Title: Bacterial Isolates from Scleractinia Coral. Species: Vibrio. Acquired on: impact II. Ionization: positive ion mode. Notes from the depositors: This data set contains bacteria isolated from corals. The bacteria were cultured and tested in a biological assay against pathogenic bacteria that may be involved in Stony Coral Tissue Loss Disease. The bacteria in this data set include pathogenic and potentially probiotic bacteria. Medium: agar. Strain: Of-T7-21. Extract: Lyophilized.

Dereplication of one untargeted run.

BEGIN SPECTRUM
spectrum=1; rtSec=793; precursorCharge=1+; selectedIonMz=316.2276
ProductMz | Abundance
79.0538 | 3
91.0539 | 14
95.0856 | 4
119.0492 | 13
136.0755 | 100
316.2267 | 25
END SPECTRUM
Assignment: Composition C20H30NO2+; not identified further. (p = 0.99).
Peaks: m/z 91.0539 C7H7+; m/z 119.0492 C8H7O+ loss of C12H23NO; m/z 136.0755 C8H10NO+ loss of C12H20O; m/z 316.2267 precursor

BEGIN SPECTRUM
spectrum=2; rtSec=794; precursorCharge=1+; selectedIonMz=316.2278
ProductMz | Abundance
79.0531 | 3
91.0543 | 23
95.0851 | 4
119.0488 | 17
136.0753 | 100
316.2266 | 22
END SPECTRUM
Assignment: Composition C20H30NO2+; not identified further. (p = 0.99).
Peaks: m/z 91.0543 C7H7+; m/z 119.0488 C8H7O+ loss of C12H23NO; m/z 136.0753 C8H10NO+ loss of C12H20O; m/z 316.2266 precursor

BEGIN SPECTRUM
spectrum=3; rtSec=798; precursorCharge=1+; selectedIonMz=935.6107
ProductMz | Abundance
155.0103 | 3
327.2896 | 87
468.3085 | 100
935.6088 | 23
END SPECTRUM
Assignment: Composition C44H93N2O14P2+; not identified further. Class: Glycerophospholipids. (p = 0.96).
Peaks: m/z 327.2896 C20H39O3+; m/z 468.3085 C22H47NO7P+; m/z 935.6088 precursor

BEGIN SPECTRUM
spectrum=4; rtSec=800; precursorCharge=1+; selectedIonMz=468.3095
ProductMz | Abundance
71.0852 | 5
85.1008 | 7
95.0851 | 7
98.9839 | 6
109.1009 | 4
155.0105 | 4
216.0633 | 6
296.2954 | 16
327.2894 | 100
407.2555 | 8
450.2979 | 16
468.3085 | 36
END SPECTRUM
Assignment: Fragments are those of a lysophosphatidylethanolamine. Mass fits LPE 17:0, C22H46NO7P, as [M+H]+. Branching and the place of the chain on the backbone are not determined.
Peaks: m/z 71.0852 C5H11+; m/z 85.1008 C6H13+; m/z 95.0851 C7H11+; m/z 98.9839 H4O4P+; m/z 216.0633 C5H15NO6P+; m/z 296.2954 C19H38NO+ loss of C3H9O6P; m/z 327.2894 C20H39O3+ loss of C2H8NO4P; m/z 407.2555 C20H40O6P+ loss of C2H7NO; m/z 450.2979 C22H45NO6P+ loss of H2O; m/z 468.3085 precursor

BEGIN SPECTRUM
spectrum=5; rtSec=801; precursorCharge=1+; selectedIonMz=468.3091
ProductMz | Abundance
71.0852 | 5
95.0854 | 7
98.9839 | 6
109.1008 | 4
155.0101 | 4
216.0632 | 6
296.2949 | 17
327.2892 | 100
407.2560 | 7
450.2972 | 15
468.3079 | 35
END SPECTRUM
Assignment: Fragments are those of a lysophosphatidylethanolamine. Mass fits LPE 17:0, C22H46NO7P, as [M+H]+.
Peaks: m/z 71.0852 C5H11+; m/z 95.0854 C7H11+; m/z 98.9839 H4O4P+; m/z 109.1008 C8H13+; m/z 155.0101 C3H8O5P+; m/z 216.0632 C5H15NO6P+; m/z 296.2949 C19H38NO+ loss of C3H9O6P; m/z 327.2892 C20H39O3+ loss of C2H8NO4P; m/z 407.2560 C20H40O6P+ loss of C2H7NO; m/z 450.2972 C22H45NO6P+ loss of H2O; m/z 468.3079 precursor

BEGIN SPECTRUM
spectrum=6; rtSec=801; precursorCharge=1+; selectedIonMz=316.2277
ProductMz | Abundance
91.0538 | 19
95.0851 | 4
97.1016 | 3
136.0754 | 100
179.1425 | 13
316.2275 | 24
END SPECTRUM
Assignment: C20H30NO2+; most likely C20H29NO2 as [M+H]+. No structure assigned. (p = 0.83).
Peaks: m/z 91.0538 C7H7+; m/z 95.0851 C7H11+; m/z 136.0754 C8H10NO+ loss of C12H20O; m/z 179.1425 C12H19O+ loss of C8H11NO; m/z 316.2275 precursor

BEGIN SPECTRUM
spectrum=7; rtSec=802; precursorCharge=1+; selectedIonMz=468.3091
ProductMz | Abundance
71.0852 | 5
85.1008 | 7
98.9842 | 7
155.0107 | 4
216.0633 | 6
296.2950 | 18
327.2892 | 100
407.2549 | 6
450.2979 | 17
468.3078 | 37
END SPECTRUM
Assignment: Fragments are those of a lysophosphatidylethanolamine. Mass fits LPE 17:0, C22H46NO7P, as [M+H]+.
Peaks: m/z 71.0852 C5H11+; m/z 85.1008 C6H13+; m/z 98.9842 H4O4P+; m/z 155.0107 C3H8O5P+; m/z 216.0633 C5H15NO6P+; m/z 296.2950 C19H38NO+ loss of C3H9O6P; m/z 327.2892 C20H39O3+ loss of C2H8NO4P; m/z 407.2549 C20H40O6P+ loss of C2H7NO; m/z 450.2979 C22H45NO6P+ loss of H2O; m/z 468.3078 precursor

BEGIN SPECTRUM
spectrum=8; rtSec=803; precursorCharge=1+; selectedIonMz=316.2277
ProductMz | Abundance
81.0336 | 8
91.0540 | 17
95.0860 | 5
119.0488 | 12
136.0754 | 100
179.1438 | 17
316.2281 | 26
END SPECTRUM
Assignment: Composition C20H30NO2+; not identified further. (p = 0.99).
Peaks: m/z 81.0336 C5H5O+; m/z 91.0540 C7H7+; m/z 95.0860 C7H11+; m/z 119.0488 C8H7O+ loss of C12H23NO; m/z 136.0754 C8H10NO+ loss of C12H20O; m/z 179.1438 C12H19O+ loss of C8H11NO; m/z 316.2281 precursor

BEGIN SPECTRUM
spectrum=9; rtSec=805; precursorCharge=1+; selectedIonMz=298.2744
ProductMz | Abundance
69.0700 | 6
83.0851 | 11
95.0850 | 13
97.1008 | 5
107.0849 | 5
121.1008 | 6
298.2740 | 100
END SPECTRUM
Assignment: Composition C18H36NO2+; not identified further. (p = 1.00).
Peaks: m/z 69.0700 C5H9+; m/z 83.0851 C6H11+; m/z 95.0850 C7H11+; m/z 97.1008 C7H13+; m/z 107.0849 C8H11+ loss of C10H25NO2; m/z 121.1008 C9H13+ loss of C9H23NO2; m/z 298.2740 precursor

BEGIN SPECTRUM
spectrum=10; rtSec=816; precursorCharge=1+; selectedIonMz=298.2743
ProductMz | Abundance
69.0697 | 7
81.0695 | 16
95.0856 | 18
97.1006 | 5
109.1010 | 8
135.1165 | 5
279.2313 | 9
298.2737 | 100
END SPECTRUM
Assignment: Composition C18H36NO2+; not identified further. (p = 0.99).
Peaks: m/z 69.0697 C5H9+; m/z 81.0695 C6H9+; m/z 95.0856 C7H11+; m/z 97.1006 C7H13+; m/z 109.1010 C8H13+ loss of C10H23NO2; m/z 135.1165 C10H15+ loss of C8H21NO2; m/z 298.2737 precursor

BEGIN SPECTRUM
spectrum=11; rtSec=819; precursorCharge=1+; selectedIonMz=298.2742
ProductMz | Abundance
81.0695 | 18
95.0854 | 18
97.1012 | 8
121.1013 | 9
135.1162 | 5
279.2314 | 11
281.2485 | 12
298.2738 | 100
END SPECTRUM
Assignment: Composition C18H36NO2+; not identified further. (p = 1.00).
Peaks: m/z 81.0695 C6H9+; m/z 95.0854 C7H11+; m/z 97.1012 C7H13+; m/z 121.1013 C9H13+ loss of C9H23NO2; m/z 135.1162 C10H15+ loss of C8H21NO2; m/z 298.2738 precursor

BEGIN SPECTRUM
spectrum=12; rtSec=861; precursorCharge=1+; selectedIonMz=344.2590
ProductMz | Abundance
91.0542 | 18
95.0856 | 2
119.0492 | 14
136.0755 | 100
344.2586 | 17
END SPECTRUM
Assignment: Composition C22H34NO2+; not identified further. (p = 1.00).
Peaks: m/z 91.0542 C7H7+; m/z 119.0492 C8H7O+; m/z 136.0755 C8H10NO+; m/z 344.2586 precursor

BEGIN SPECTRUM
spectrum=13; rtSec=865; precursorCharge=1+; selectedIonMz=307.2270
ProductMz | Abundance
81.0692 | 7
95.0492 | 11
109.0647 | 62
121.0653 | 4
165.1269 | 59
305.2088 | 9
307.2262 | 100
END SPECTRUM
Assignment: Composition C19H31O3+; not identified further. (p = 0.99).
Peaks: m/z 81.0692 C6H9+; m/z 95.0492 C6H7O+; m/z 109.0647 C7H9O+ loss of C12H22O2; m/z 121.0653 C8H9O+ loss of C11H22O2; m/z 165.1269 C11H17O+ loss of C8H14O2; m/z 307.2262 precursor
Possible structures for C19H30O3 [M+H]+ (probability): 9-(3-methyl-5-pentylfuran-2-yl)non-8-enoic acid, CCCCCc1cc(C)c(C=CCCCCCCC(=O)O)o1: 0.34; not listed: 0.66

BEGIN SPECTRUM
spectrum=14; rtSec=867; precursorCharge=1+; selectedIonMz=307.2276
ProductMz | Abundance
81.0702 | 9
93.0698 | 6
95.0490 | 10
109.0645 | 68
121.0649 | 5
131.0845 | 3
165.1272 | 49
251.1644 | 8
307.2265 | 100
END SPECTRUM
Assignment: Composition C19H31O3+; not identified further. (p = 1.00).
Peaks: m/z 81.0702 C6H9+; m/z 93.0698 C7H9+; m/z 95.0490 C6H7O+; m/z 109.0645 C7H9O+ loss of C12H22O2; m/z 121.0649 C8H9O+ loss of C11H22O2; m/z 131.0845 C10H11+ loss of C9H20O3; m/z 165.1272 C11H17O+ loss of C8H14O2; m/z 251.1644 C15H23O3+ loss of C4H8; m/z 307.2265 precursor

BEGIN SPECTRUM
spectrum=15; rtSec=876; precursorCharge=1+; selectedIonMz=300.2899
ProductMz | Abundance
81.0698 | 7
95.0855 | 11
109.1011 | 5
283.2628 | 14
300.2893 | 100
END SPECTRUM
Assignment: Composition C18H38NO2+; not identified further. (p = 1.00).
Peaks: m/z 81.0698 C6H9+; m/z 95.0855 C7H11+; m/z 109.1011 C8H13+ loss of C10H25NO2; m/z 283.2628 C18H35O2+ loss of NH3; m/z 300.2893 precursor

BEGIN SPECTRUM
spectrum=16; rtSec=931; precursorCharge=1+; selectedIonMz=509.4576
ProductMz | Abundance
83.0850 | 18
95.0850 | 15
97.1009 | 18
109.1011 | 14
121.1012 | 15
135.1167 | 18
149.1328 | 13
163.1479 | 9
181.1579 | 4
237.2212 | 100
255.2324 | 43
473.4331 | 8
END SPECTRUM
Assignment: Composition C32H61O4+; not identified further. (p = 0.99).
Peaks: m/z 83.0850 C6H11+; m/z 95.0850 C7H11+; m/z 97.1009 C7H13+; m/z 109.1011 C8H13+; m/z 121.1012 C9H13+; m/z 135.1167 C10H15+; m/z 149.1328 C11H17+; m/z 163.1479 C12H19+; m/z 181.1579 C12H21O+; m/z 237.2212 C16H29O+; m/z 255.2324 C16H31O2+

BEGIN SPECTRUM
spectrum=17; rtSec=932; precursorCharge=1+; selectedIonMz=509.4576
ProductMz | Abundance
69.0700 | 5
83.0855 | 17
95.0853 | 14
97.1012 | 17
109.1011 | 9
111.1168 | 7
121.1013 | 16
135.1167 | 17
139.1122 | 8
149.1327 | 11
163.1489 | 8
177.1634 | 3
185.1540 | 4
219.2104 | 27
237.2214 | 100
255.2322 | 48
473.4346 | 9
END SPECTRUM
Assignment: Composition C32H61O4+; not identified further. (p = 0.99).
Peaks: m/z 69.0700 C5H9+; m/z 83.0855 C6H11+; m/z 95.0853 C7H11+; m/z 97.1012 C7H13+; m/z 109.1011 C8H13+; m/z 111.1168 C8H15+; m/z 121.1013 C9H13+; m/z 135.1167 C10H15+; m/z 139.1122 C9H15O+; m/z 149.1327 C11H17+; m/z 163.1489 C12H19+; m/z 219.2104 C16H27+; m/z 237.2214 C16H29O+; m/z 255.2322 C16H31O2+; m/z 473.4346 C32H57O2+ loss of 2 H2O

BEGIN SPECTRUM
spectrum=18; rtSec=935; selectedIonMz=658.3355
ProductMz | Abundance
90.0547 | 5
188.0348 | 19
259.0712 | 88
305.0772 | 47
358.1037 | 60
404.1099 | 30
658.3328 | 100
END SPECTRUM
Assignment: No confident match or formula.

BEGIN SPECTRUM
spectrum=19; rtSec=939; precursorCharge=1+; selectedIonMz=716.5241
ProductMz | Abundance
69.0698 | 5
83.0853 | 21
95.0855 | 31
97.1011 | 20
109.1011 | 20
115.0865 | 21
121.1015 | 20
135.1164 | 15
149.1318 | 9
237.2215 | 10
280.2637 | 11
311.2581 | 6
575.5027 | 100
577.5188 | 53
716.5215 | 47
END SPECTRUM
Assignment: PE 34:2, C39H74NO8P, [M+H]+; phosphatidylethanolamine by its class-specific fragments. Sum composition; the individual chains are not resolved.
Peaks: m/z 69.0698 C5H9+; m/z 83.0853 C6H11+; m/z 95.0855 C7H11+; m/z 97.1011 C7H13+; m/z 109.1011 C8H13+; m/z 121.1015 C9H13+; m/z 135.1164 C10H15+; m/z 149.1318 C11H17+; m/z 237.2215 C16H29O+; m/z 280.2637 C18H34NO+; m/z 311.2581 C19H35O3+; m/z 575.5027 C37H67O4+ loss of C2H8NO4P; m/z 577.5188 C37H69O4+ loss of C2H6NO4P; m/z 716.5215 precursor

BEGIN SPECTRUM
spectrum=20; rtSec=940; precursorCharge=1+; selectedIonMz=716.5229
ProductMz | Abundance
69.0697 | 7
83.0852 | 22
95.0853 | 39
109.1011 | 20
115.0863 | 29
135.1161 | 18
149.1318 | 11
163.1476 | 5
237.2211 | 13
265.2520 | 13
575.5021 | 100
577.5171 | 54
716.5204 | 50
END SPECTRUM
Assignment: Level 3: PE 34:2 | C39H74NO8P | [M+H]+. Sum composition; the individual chains are not resolved.
Peaks: m/z 69.0697 C5H9+; m/z 83.0852 C6H11+; m/z 95.0853 C7H11+; m/z 109.1011 C8H13+; m/z 135.1161 C10H15+; m/z 149.1318 C11H17+; m/z 163.1476 C12H19+; m/z 237.2211 C16H29O+; m/z 265.2520 C18H33O+; m/z 575.5021 C37H67O4+ loss of C2H8NO4P; m/z 577.5171 C37H69O4+ loss of C2H6NO4P; m/z 716.5204 precursor
